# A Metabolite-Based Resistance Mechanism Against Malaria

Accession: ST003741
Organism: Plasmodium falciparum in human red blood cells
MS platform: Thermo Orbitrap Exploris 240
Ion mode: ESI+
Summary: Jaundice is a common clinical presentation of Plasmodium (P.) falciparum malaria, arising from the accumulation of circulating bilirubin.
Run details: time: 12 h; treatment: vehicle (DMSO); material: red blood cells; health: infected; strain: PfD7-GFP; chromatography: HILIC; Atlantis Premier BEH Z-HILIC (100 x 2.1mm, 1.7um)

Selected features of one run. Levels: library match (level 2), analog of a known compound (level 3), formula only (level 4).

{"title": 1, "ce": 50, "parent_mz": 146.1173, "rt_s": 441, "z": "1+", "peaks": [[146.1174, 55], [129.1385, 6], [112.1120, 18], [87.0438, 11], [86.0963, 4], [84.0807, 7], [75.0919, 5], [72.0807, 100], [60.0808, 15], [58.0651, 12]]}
Composition C7H16NO2+; not identified further. Estimated probability 1.00.
Peak formulas, by exact mass: m/z 58.0651 C3H8N+ loss of C4H8O2; m/z 60.0808 C3H10N+ loss of C4H6O2; m/z 72.0807 C4H10N+ loss of C3H6O2; m/z 84.0807 C5H10N+ loss of C2H6O2; m/z 86.0963 C5H12N+ loss of C2H4O2; m/z 87.0438 C4H7O2+ loss of C3H9N; m/z 146.1174 precursor

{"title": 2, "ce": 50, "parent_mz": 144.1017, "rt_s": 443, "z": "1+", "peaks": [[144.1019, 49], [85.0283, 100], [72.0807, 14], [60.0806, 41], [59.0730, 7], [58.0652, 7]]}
Composition C7H14NO2+; not identified further. Estimated probability 1.00.
Peak formulas, by exact mass: m/z 58.0652 C3H8N+ loss of C4H6O2; m/z 60.0806 C3H10N+ loss of C4H4O2; m/z 72.0807 C4H10N+ loss of C3H4O2; m/z 85.0283 C4H5O2+ loss of C3H9N; m/z 144.1019 precursor

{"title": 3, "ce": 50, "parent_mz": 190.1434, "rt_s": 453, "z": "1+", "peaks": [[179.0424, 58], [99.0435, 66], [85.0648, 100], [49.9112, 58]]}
Composition C9H20NO3+; not identified further. Estimated probability 1.00.
Peak formulas, by exact mass: m/z 85.0648 C5H9O+ loss of C4H11NO2; m/z 99.0435 C5H7O2+ loss of C4H13NO

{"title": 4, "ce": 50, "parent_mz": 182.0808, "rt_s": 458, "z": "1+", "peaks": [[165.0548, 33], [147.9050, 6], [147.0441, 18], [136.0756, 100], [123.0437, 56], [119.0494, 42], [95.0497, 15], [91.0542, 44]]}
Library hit: Tyrosine; C9H11NO3; [M+H]+; NC(Cc1ccc(O)cc1)C(=O)O. (Organic acids and derivatives / Carboxylic acids and derivatives).
Peak formulas, by exact mass: m/z 91.0542 C7H7+ loss of C2H5NO3; m/z 95.0497 C6H7O+ loss of C3H5NO2; m/z 119.0494 C8H7O+ loss of CH5NO2; m/z 123.0437 C7H7O2+ loss of C2H5NO; m/z 136.0756 C8H10NO+ loss of CH2O2; m/z 147.0441 C9H7O2+ loss of H2O + NH3; m/z 165.0548 C9H9O3+ loss of NH3

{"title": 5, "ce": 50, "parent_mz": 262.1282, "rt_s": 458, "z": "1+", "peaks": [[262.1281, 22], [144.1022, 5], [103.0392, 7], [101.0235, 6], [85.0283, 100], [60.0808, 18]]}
Lipid CAR 4:1;O2 (C11H19NO6, [M+H]+), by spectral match. Class: acylcarnitine.
Peak formulas, by exact mass: m/z 60.0808 C3H10N+; m/z 85.0283 C4H5O2+ loss of C7H15NO4; m/z 101.0235 C4H5O3+ loss of C7H15NO3; m/z 103.0392 C4H7O3+ loss of C7H13NO3; m/z 144.1022 C7H14NO2+ loss of C4H6O4; m/z 262.1281 precursor

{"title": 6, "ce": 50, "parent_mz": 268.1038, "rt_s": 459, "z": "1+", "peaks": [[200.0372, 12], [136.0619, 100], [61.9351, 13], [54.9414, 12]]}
Composition C10H14N5O4+; not identified further. Estimated probability 0.92.
Peak formulas, by exact mass: m/z 136.0619 C5H6N5+ loss of C5H8O4
Possible structures for C10H13N5O4 [M+H]+ (probability): 2-(hydroxymethyl)-5-(2-imino-1H-purin-9-yl)oxolane-3,4-diol, N=c1nc2c(c[nH]1)ncn2C1OC(CO)C(O)C1O, p=0.16; Adenosine, Nc1ncnc2c1ncn2C1OC(CO)C(O)C1O, p=0.06; 2-(6-aminopurin-9-yl)oxane-3,4,5-triol, Nc1ncnc2c1ncn2C1OCC(O)C(O)C1O, p=0.05; other, p=0.73

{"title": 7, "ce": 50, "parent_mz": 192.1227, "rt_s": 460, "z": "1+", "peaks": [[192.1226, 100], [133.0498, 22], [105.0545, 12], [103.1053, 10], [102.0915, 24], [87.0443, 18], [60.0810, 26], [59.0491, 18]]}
Composition C8H18NO4+; not identified further. Estimated probability 1.00.
Peak formulas, by exact mass: m/z 59.0491 C3H7O+ loss of C5H11NO3; m/z 60.0810 C3H10N+ loss of C5H8O4; m/z 87.0443 C4H7O2+ loss of C4H11NO2; m/z 102.0915 C5H12NO+ loss of C3H6O3; m/z 105.0545 C4H9O3+ loss of C4H9NO; m/z 133.0498 C5H9O4+ loss of C3H9N; m/z 192.1226 precursor

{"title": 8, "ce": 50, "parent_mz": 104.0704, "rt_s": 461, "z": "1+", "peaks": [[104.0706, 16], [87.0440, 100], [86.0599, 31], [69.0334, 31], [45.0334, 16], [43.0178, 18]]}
[M+H]+, C4H9NO2, NCCCC(=O)O, gamma-Aminobutyric acid [level 2]. Compound class: Organic acids and derivatives > Carboxylic acids and derivatives.
Peak formulas, by exact mass: m/z 43.0178 C2H3O+ loss of C2H7NO; m/z 45.0334 C2H5O+ loss of C2H5NO; m/z 69.0334 C4H5O+ loss of H2O + NH3; m/z 86.0599 C4H8NO+ loss of H2O; m/z 87.0440 C4H7O2+ loss of NH3; m/z 104.0706 precursor

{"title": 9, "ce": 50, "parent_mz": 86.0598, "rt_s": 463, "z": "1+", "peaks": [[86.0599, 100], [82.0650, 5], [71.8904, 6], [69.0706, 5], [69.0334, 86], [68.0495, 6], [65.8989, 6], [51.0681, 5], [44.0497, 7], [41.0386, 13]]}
Composition C4H8NO+; not identified further. Estimated probability 1.00.
Peak formulas, by exact mass: m/z 41.0386 C3H5+ loss of CH3NO; m/z 44.0497 C2H6N+ loss of C2H2O; m/z 68.0495 C4H6N+ loss of H2O; m/z 69.0334 C4H5O+ loss of NH3; m/z 86.0599 precursor

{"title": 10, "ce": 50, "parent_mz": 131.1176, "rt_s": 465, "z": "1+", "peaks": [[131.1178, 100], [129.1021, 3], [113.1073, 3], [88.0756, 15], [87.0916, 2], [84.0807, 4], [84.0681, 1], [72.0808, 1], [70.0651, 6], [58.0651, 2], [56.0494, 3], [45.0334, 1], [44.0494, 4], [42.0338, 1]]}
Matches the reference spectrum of 1-Piperazineethanol. Formula C6H14N2O, ion [M+H]+, structure OCCN1CCNCC1.
Peak formulas, by exact mass: m/z 42.0338 C2H4N+ loss of C4H11NO; m/z 44.0494 C2H6N+ loss of C4H9NO; m/z 45.0334 C2H5O+ loss of C4H10N2; m/z 56.0494 C3H6N+ loss of C3H9NO; m/z 58.0651 C3H8N+ loss of C3H7NO; m/z 70.0651 C4H8N+ loss of C2H7NO; m/z 72.0808 C4H10N+ loss of C2H5NO; m/z 84.0807 C5H10N+ loss of CH5NO; m/z 87.0916 C4H11N2+ loss of C2H4O; m/z 88.0756 C4H10NO+ loss of C2H5N; m/z 113.1073 C6H13N2+ loss of H2O; m/z 131.1178 precursor

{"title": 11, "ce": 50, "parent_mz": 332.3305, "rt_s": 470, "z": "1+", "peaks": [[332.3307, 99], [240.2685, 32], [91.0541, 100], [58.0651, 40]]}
Composition C23H42N+; not identified further. Class: Benzene and substituted derivatives. Estimated probability 1.00.
Peak formulas, by exact mass: m/z 58.0651 C3H8N+; m/z 91.0541 C7H7+; m/z 240.2685 C16H34N+ loss of C7H8; m/z 332.3307 precursor

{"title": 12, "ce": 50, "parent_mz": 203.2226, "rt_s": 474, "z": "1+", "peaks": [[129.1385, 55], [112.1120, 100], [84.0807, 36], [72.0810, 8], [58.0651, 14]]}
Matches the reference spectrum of Spermine. Formula C10H26N4, ion [M+H]+, structure C(CCCNCCCN)NCCCN. (Organic nitrogen compounds > Organonitrogen compounds).
Peak formulas, by exact mass: m/z 58.0651 C3H8N+ loss of C7H19N3; m/z 72.0810 C4H10N+ loss of C6H17N3; m/z 84.0807 C5H10N+ loss of C5H17N3; m/z 129.1385 C7H17N2+ loss of C3H10N2

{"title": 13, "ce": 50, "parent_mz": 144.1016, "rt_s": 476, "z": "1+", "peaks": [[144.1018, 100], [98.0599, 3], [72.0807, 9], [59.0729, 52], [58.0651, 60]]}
Composition C7H14NO2+; not identified further. Estimated probability 1.00.
Peak formulas, by exact mass: m/z 58.0651 C3H8N+ loss of C4H6O2; m/z 72.0807 C4H10N+ loss of C3H4O2; m/z 98.0599 C5H8NO+ loss of C2H6O; m/z 144.1018 precursor
Possible structures for C7H14NO2 [M]+ (probability): trimethyl-(2-oxooxolan-3-yl)azanium, C[N+](C)(C)C1CCOC1=O, p=0.15; 4-(trimethylammonio)but-2-enoate, C[N+](C)(C)CC=CC(=O)O, p=0.07; other, p=0.78

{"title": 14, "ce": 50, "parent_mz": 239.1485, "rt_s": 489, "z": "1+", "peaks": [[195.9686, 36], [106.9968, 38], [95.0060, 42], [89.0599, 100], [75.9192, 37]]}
Composition C10H23O6+; not identified further. Estimated probability 0.93.
Peak formulas, by exact mass: m/z 89.0599 C4H9O2+ loss of C6H14O4; m/z 106.9968 C2H3O5+ loss of C8H20O
Possible structures for C10H22O6 [M+H]+ (probability): pentaethylene glycol, OCCOCCOCCOCCOCCO, p=0.42; other, p=0.58

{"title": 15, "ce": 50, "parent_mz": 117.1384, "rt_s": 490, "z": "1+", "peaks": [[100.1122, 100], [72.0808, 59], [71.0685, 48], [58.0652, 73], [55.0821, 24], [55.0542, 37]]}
Likely formula C6H16N2 ([M+H]+, ion C6H17N2+). Class: Organonitrogen compounds. Estimated probability 0.99.
Peak formulas, by exact mass: m/z 55.0542 C4H7+ loss of C2H10N2; m/z 58.0652 C3H8N+ loss of C3H9N; m/z 72.0808 C4H10N+ loss of C2H7N; m/z 100.1122 C6H14N+ loss of NH3
Possible structures for C6H16N2 [M+H]+ (probability): N',N',2-trimethylpropane-1,3-diamine, CC(CN)CN(C)C, p=0.12; N',N'-dimethylbutane-1,4-diamine, CN(C)CCCCN, p=0.09; other, p=0.79

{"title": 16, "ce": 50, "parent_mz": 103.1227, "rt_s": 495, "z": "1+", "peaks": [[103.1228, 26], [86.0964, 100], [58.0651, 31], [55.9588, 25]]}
Likely formula C5H14N2 ([M+H]+, ion C5H15N2+). Class: Organonitrogen compounds. Estimated probability 0.92.
Peak formulas, by exact mass: m/z 58.0651 C3H8N+ loss of C2H7N; m/z 86.0964 C5H12N+ loss of NH3; m/z 103.1228 precursor
Possible structures for C5H14N2 [M+H]+ (probability): Dimethylaminopropylamine, CN(C)CCCN, p=0.30; 2-N'-ethylpropane-2,2-diamine, CCNC(C)(C)N, p=0.09; 2-methylbutane-1,1-diamine, CCC(C)C(N)N, p=0.06; Cadaverine, NCCCCCN, p=0.03; other, p=0.52

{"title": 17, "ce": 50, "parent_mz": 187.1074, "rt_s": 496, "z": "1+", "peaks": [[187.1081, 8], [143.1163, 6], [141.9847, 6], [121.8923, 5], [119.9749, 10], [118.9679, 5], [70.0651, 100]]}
Likely formula C8H14N2O3 ([M+H]+, ion C8H15N2O3+). Estimated probability 0.95.
Peak formulas, by exact mass: m/z 70.0651 C4H8N+ loss of C4H7NO3; m/z 187.1081 precursor
Possible structures for C8H14N2O3 [M+H]+ (probability): H-pro-ala-oh, CC(NC(=O)C1CCCN1)C(=O)O, p=0.30; Alanyl-proline, CC(N)C(=O)N1CCCC1C(=O)O, p=0.04; other, p=0.66

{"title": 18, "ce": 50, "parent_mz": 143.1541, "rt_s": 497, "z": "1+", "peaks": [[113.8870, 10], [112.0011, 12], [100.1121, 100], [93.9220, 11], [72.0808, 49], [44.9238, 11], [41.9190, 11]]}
Composition C8H19N2+; not identified further. Estimated probability 0.99.
Peak formulas, by exact mass: m/z 72.0808 C4H10N+ loss of C4H9N; m/z 100.1121 C6H14N+ loss of C2H5N

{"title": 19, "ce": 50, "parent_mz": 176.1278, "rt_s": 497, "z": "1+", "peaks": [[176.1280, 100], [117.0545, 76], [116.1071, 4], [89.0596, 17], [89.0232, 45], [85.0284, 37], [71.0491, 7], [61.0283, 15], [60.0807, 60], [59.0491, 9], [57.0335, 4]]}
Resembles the [M+H]+ spectrum of Carnitine (C[N+](C)(C)CC(O)CC(=O)[O-], m/z 162.1125); the precursor differs by +CH2. (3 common, 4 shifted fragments) Ion C8H18NO3+, neutral C8H17NO3. Treat the relationship as a lead only.
Peak formulas, by exact mass: m/z 57.0335 C3H5O+ loss of C5H13NO2; m/z 60.0807 C3H10N+ loss of C5H8O3; m/z 61.0283 C2H5O2+ loss of C6H13NO; m/z 71.0491 C4H7O+ loss of C4H11NO2; m/z 85.0284 C4H5O2+ loss of C4H13NO; m/z 116.1071 C6H14NO+ loss of C2H4O2; m/z 117.0545 C5H9O3+ loss of C3H9N; m/z 176.1280 precursor

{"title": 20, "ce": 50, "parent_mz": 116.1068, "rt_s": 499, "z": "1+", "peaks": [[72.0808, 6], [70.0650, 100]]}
Composition C6H14NO+; not identified further. Estimated probability 0.99.
Peak formulas, by exact mass: m/z 70.0650 C4H8N+ loss of C2H6O; m/z 72.0808 C4H10N+ loss of C2H4O

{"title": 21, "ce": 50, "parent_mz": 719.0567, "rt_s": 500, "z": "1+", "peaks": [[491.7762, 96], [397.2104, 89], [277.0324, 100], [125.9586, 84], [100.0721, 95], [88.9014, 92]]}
No annotation.

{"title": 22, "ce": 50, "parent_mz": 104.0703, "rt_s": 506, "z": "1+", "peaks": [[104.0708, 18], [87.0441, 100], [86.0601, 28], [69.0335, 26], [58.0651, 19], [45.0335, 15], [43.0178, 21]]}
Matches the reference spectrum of gamma-Aminobutyric acid. Formula C4H9NO2, ion [M+H]+, structure NCCCC(=O)O. Belongs to Carboxylic acids and derivatives.
Peak formulas, by exact mass: m/z 43.0178 C2H3O+ loss of C2H7NO; m/z 45.0335 C2H5O+ loss of C2H5NO; m/z 58.0651 C3H8N+ loss of CH2O2; m/z 69.0335 C4H5O+ loss of H2O + NH3; m/z 86.0601 C4H8NO+ loss of H2O; m/z 87.0441 C4H7O2+ loss of NH3; m/z 104.0708 precursor

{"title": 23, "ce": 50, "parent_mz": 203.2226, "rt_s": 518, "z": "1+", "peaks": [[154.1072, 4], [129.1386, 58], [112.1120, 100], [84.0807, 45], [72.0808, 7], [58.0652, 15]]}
Neutral formula C10H26N4 ([M+H]+); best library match Spermine, SMILES NCCCNCCCCNCCCN. Belongs to Organonitrogen compounds.
Peak formulas, by exact mass: m/z 58.0652 C3H8N+ loss of C7H19N3; m/z 72.0808 C4H10N+ loss of C6H17N3; m/z 84.0807 C5H10N+ loss of C5H17N3; m/z 129.1386 C7H17N2+ loss of C3H10N2

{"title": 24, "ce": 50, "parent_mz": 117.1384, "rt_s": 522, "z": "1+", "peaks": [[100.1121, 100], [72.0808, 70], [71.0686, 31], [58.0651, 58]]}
Likely formula C6H16N2 ([M+H]+, ion C6H17N2+). Class: Organonitrogen compounds. Estimated probability 0.96.
Peak formulas, by exact mass: m/z 58.0651 C3H8N+ loss of C3H9N; m/z 72.0808 C4H10N+ loss of C2H7N; m/z 100.1121 C6H14N+ loss of NH3

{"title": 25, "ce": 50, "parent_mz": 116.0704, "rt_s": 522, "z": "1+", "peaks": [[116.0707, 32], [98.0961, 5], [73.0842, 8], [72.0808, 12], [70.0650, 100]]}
C5H9NO2, seen as [M+H]+; assigned to Proline, O=C(O)C1CCCN1. Class: Carboxylic acids and derivatives. Estimated probability 0.95.
Peak formulas, by exact mass: m/z 70.0650 C4H8N+ pyrrolinium (proline/pyrrolidine immonium); m/z 72.0808 C4H10N+ loss of CO2; m/z 116.0707 precursor
Possible structures for C5H9NO2 [M+H]+ (probability): Proline, O=C(O)C1CCCN1, p=0.95; other, p=0.05

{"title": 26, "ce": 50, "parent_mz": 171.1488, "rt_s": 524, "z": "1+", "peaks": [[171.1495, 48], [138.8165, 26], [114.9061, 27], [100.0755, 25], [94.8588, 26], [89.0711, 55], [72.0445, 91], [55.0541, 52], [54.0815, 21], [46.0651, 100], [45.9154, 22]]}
Likely formula C9H18N2O ([M+H]+, ion C9H19N2O+). Class: Organic carbonic acids and derivatives. Estimated probability 0.95.
Peak formulas, by exact mass: m/z 46.0651 C2H8N+ loss of C7H11NO; m/z 55.0541 C4H7+ loss of C5H12N2O; m/z 72.0445 C3H6NO+ loss of C6H13N; m/z 89.0711 C3H9N2O+ loss of C6H10; m/z 100.0755 C5H10NO+ loss of C4H9N; m/z 171.1495 precursor
Possible structures for C9H18N2O [M+H]+ (probability): 3-Cyclohexyl-1,1-dimethylurea, CN(C)C(=O)NC1CCCCC1, p=0.30; other, p=0.70

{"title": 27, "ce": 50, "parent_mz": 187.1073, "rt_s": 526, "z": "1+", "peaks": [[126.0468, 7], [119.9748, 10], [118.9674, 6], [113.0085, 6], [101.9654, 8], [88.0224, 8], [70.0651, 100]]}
Likely formula C8H14N2O3 ([M+H]+, ion C8H15N2O3+). Estimated probability 0.95.
Peak formulas, by exact mass: m/z 70.0651 C4H8N+ loss of C4H7NO3
Possible structures for C8H14N2O3 [M+H]+ (probability): H-pro-ala-oh, CC(NC(=O)C1CCCN1)C(=O)O, p=0.21; Alanyl-proline, CC(N)C(=O)N1CCCC1C(=O)O, p=0.04; other, p=0.75

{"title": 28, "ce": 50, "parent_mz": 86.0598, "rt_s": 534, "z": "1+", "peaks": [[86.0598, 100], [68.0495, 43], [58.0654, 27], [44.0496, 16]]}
Composition C4H8NO+; not identified further. Possibly formed in the source. Estimated probability 1.00.
Peak formulas, by exact mass: m/z 44.0496 C2H6N+ loss of C2H2O; m/z 58.0654 C3H8N+ loss of CO; m/z 68.0495 C4H6N+ loss of H2O; m/z 86.0598 precursor

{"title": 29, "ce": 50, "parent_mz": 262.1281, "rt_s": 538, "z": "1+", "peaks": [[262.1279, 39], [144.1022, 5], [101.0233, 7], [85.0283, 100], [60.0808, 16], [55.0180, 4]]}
[M+H]+ of CAR 4:1;O2, C11H19NO6 (rule-based lipid annotation).
Peak formulas, by exact mass: m/z 55.0180 C3H3O+; m/z 60.0808 C3H10N+; m/z 85.0283 C4H5O2+ loss of C7H15NO4; m/z 101.0233 C4H5O3+ loss of C7H15NO3; m/z 144.1022 C7H14NO2+ loss of C4H6O4; m/z 262.1279 precursor

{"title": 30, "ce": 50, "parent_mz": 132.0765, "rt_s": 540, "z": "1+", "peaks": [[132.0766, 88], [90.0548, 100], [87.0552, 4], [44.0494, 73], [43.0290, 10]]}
Creatine, C4H9N3O2, [M+H]+, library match (level 2). SMILES CN(CC(=O)O)C(=N)N. (Organic acids and derivatives / Carboxylic acids and derivatives).
Peak formulas, by exact mass: m/z 44.0494 C2H6N+ loss of C2H4N2O2; m/z 87.0552 C3H7N2O+ loss of CH3NO; m/z 90.0548 C3H8NO2+ loss of CH2N2; m/z 132.0766 precursor
